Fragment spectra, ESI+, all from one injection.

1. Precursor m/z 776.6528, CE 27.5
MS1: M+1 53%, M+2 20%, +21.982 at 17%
strong (>30%): 184.0740 [C5H15NO4P+]
medium (5-30%): 91.9532
weak (<5%): 324.1956 592.8868
Annotation: Lipid: PC O-36:0 (C44H90NO7P, [M+H]+). Eluted at 16.6 min.

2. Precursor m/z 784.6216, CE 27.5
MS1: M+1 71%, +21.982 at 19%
strong (>30%): 184.0740 [C5H15NO4P+]
medium (5-30%): 337.2745 [C21H37O3+] 91.9489
weak (<5%): 86.0969 448.3541 350.3786 95.0861 713.5634 81.0701 775.8952 231.2736 776.3891 85.1016 183.9705
Annotation: The ion is C45H87NO7P+. Class: Glycerophospholipids. Eluted at 16.7 min.

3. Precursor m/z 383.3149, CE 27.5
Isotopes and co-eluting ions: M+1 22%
strong (>30%): 57.0704 [C4H9+] 127.1121 [C8H15O+] 95.0857 [C7H11+] 109.1019 [C8H13+]
medium (5-30%): 183.1750 [C12H23O+] 81.0706 [C6H9+] 71.0860 [C5H11+] 83.0861 [C6H11+] 123.1174 [C9H15+] 361.1087 247.2438 [C18H31+] 97.1014 [C7H13+] 91.9495 305.1725
Annotation: Best ion formula, uncertain: C23H43O4+. Eluted at 16.7 min.

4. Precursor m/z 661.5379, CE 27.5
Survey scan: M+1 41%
strong (>30%): 661.5391 [C39H74NaO6+ precursor] 439.3805 461.3649 [C27H50NaO4+]
medium (5-30%): 91.9523 383.3167 71.0858 [C5H11+] 57.0704 [C4H9+] 109.1018 [C8H13+] 85.1015 [C6H13+] 495.4406 183.1754 [C12H23O+] 411.3490 95.0860 [C7H11+] 433.3323 [C25H46NaO4+]
Annotation: C39H74NaO6+; most likely C39H74O6 as [M+Na]+. No structure assigned. Class: Glycerolipids. Eluted at 16.7 min.

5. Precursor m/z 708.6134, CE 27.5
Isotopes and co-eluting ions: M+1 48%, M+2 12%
strong (>30%): 411.3483 [C25H47O4+] 491.4113 [C31H55O4+] 519.4428 [C33H59O4+] 95.0859 [C7H11+] 81.0702 [C6H9+] 155.1436 [C10H19O+]
medium (5-30%): 109.1016 [C8H13+] 71.0858 [C5H11+] 183.1750 [C12H23O+] 57.0704 [C4H9+] 85.1015 [C6H13+] 67.0546 [C5H7+] 263.2377 [C18H31O+] 83.0858 [C6H11+]
Annotation: Lipid: TG 40:2 (C43H78O6, [M+NH4]+). Eluted at 16.7 min.

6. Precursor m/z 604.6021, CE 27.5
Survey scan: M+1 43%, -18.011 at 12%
strong (>30%): 264.2694 [C18H34N+]
medium (5-30%): 282.2799 [C18H36NO+] 252.2692 [C17H34N+]
weak (<5%): 340.3585
Annotation: ceramide; Cer 18:1;O2/22:0; C40H79NO3; [M+H-H2O]+. Eluted at 16.7 min.

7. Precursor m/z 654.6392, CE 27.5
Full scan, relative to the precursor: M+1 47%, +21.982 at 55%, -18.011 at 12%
strong (>30%): 60.0449 [C2H6NO+] 282.2799 [C18H36NO+] 300.2904 [C18H38NO2+] 636.6306 [C41H82NO3+ (loss of H2O)] 264.2694 [C18H34N+]
medium (5-30%): 318.3014 [C18H40NO3+] 354.3728 [C23H48NO+] 265.2539 [C18H33O+] 618.6212 [C41H80NO2+ (loss of 2 H2O)] 95.0858 [C7H11+] 91.9498 57.0704 [C4H9+] 71.0859 [C5H11+] 252.2701 [C17H34N+]
Annotation: C41H84NO4+; most likely C41H83NO4 as [M+H]+. No structure assigned. Class: Sphingolipids. Eluted at 16.7 min.

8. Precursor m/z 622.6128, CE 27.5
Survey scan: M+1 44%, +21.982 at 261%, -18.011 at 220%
strong (>30%): 264.2697 [C18H34N+]
medium (5-30%): 91.9518 282.2802 [C18H36NO+] 252.2721 564.5212 183.8659
Annotation: Cer 18:1;O2/22:0, C40H79NO3, [M+H]+; ceramide by its class-specific fragments. Double-bond positions are not determined. Eluted at 16.7 min.

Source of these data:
Sample origin: Mus musculus
Acquired on: Thermo Q Exactive Orbitrap
Treatment: dimethyl fumarate
Material: blood plasma
Medium: linoleic acid-enriched diet
Sample metadata: chromatography: Reversed phase; Thermo Acclaim C30 (150 x 2.1mm,3um); diet: LA; sample source: Plasma
Study: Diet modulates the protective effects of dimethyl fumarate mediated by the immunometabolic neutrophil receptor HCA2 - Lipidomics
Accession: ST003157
